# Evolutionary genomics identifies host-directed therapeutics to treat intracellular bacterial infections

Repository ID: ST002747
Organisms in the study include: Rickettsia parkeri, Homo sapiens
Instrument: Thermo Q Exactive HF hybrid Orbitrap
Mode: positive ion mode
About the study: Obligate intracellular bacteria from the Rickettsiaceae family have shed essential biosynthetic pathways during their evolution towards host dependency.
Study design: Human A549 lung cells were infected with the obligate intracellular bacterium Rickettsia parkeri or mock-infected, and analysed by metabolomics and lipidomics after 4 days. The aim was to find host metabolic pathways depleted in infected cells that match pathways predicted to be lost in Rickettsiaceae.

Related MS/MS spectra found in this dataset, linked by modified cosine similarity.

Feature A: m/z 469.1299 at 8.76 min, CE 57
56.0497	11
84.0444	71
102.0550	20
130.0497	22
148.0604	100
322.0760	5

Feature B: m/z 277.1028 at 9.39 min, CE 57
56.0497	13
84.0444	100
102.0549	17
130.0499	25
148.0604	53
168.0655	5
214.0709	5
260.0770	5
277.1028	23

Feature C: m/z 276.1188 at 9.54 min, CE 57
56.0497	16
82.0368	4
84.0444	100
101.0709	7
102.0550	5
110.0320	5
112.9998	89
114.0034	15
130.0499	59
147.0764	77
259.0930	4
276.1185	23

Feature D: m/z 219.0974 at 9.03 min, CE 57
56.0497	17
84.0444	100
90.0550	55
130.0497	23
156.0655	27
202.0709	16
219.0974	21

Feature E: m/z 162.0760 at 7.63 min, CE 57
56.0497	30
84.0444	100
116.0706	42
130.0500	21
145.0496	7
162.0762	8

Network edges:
B vs D: delta m/z 58.0054, +C2H2O2
A vs B: delta m/z 192.0271, +C6H8O7
B vs C: delta m/z 0.9840, +O -HN
B vs E: delta m/z 115.0268, +C4H5NO3

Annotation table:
B: Neutral formula C10H16N2O7 ([M+H]+); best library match .gamma.-Glutamyl-L-glutamic Acid, SMILES NC(CCC(=O)NC(CCC(=O)O)C(=O)O)C(=O)O. Stereochemistry is not determined.
D: Putatively Gamma-Glutamylalanine (C8H14N2O5, [M+H]+): CC(NC(=O)CCC(N)C(=O)O)C(=O)O Isomers are not excluded.
A: Formula only (level 4): C16H24N2O14, [M+H]+.
C: Composition C10H18N3O6+; not identified further.
E: Neutral formula C6H11NO4 ([M+H]+); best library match Glutamic acid gamma methyl ester, SMILES COC(=O)CCC(N)C(=O)O.
